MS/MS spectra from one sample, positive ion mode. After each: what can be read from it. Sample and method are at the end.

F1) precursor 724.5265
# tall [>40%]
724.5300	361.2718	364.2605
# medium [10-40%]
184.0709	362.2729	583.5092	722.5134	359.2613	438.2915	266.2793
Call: The ion is C41H75NO7P+. Class: Glycerophospholipids. Confidence 0.99. tR 712 s.
Peak assignments: 184.0709 C9H12O4+• | 359.2613 C26H33N+• | 361.2718 C23H37O3+ | 583.5092 C39H67O3+ | 724.5300 precursor

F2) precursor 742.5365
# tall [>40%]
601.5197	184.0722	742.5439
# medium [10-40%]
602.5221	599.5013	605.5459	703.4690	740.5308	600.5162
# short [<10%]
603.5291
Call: The ion is C41H77NO8P+. Confidence 0.99. tR 725 s.
Peak assignments: 184.0722 C5H15NO4P+ | 599.5013 C39H67O4+ | 601.5197 C39H69O4+ | 603.5291 C39H71O4+ | 605.5459 C39H73O4+ | 742.5439 precursor

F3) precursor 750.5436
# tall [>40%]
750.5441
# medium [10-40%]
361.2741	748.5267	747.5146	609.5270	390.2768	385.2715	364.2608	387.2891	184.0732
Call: The ion is C43H77NO7P+. Confidence 0.98. tR 728 s.
Peak assignments: 184.0732 C5H15NO4P+ | 361.2741 C23H37O3+ | 387.2891 C25H39O3+ | 750.5441 precursor

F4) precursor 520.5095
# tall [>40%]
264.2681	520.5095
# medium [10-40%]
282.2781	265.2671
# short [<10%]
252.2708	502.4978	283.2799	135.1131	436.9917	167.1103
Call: Head-group and chain ions give ceramide: Cer 18:1;O2/16:0, C34H67NO3, [M+H-H2O]+. Double-bond positions are not determined. tR 740 s.
Peak assignments: 264.2681 C18H34N+ | 282.2781 C18H36NO+ | 502.4978 C34H64NO+ | 520.5095 precursor

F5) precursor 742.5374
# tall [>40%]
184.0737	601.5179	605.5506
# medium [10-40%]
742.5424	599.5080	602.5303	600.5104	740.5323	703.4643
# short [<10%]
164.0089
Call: The ion is C41H77NO8P+. Confidence 0.99. tR 746 s.
Peak assignments: 164.0089 C4H7NO4P+ | 600.5104 C35H71NO4P+ | 601.5179 C39H69O4+ | 605.5506 C39H73O4+ | 742.5424 precursor

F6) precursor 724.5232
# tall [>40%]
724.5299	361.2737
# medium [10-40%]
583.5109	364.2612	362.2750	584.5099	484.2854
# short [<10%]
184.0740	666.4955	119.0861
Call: The ion is C41H75NO7P+. Class: Glycerophospholipids. Confidence 0.99. tR 752 s.
Peak assignments: 119.0861 C9H11+ | 361.2737 C23H37O3+ | 584.5099 C35H71NO3P+ | 666.4955 C39H71O6P+• | 724.5299 precursor

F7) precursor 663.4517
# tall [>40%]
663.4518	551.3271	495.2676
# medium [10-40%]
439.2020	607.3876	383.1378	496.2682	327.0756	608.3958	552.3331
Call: C42H63O4P, [M+H]+: Tris(2,4-di-tert-butylphenyl)phosphate or an isomer (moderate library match). CC(C)(C)c1ccc(OP(=O)(Oc2ccc(C(C)(C)C)cc2C(C)(C)C)Oc2ccc(C(C)(C)C)cc2C(C)(C)C)c(C(C)(C)C)c1. tR 797 s.
Peak assignments: 327.0756 C18H16O4P+ | 383.1378 C22H24O4P+ | 439.2020 C26H32O4P+ | 495.2676 C30H40O4P+ | 551.3271 C34H48O4P+ | 607.3876 C38H56O4P+ | 608.3958 C38H57O4P+•

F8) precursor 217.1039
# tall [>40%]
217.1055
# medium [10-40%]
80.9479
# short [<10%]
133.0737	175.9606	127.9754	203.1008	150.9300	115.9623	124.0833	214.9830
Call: Unknown. tR 849 s.

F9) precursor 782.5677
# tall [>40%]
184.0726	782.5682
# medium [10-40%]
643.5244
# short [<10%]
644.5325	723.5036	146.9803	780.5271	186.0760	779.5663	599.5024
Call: The ion is C42H82NNaO8P+. Confidence 0.97. tR 871 s.
Peak assignments: 146.9803 C2H5NaO4P+ | 782.5682 precursor

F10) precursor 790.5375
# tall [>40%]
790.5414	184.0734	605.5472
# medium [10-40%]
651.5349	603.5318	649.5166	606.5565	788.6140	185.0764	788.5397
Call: Formula only (level 4): ion C45H77NO8P+; adduct uncertain. tR 877 s.
Peak assignments: 184.0734 C5H15NO4P+ | 603.5318 C39H71O4+ | 605.5472 C39H73O4+ | 606.5565 C42H72NO+ | 649.5166 C43H69O4+ | 651.5349 C43H71O4+ | 790.5414 precursor

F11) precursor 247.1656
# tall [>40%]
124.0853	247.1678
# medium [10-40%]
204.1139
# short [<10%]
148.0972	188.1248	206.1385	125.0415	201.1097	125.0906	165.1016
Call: Unassigned. tR 878 s.

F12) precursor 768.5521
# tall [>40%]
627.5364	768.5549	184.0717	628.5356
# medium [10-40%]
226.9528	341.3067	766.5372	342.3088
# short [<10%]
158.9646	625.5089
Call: The ion is C43H79NO8P+. Confidence 0.97. tR 882 s.
Peak assignments: 184.0717 C5H15NO4P+ | 341.3067 C24H39N+• | 627.5364 C41H71O4+ | 628.5356 C37H75NO4P+ | 768.5549 precursor

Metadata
Organism or sample type: Mus musculus
MS platform: Bruker impact HD (Q-TOF)
Study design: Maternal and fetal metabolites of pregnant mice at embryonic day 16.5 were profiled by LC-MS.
Sample: time: embryonic day 16.5
Study: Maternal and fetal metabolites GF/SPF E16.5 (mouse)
Tags: Fetomaternal, Germ-Free, Pregnancy, Microbiome
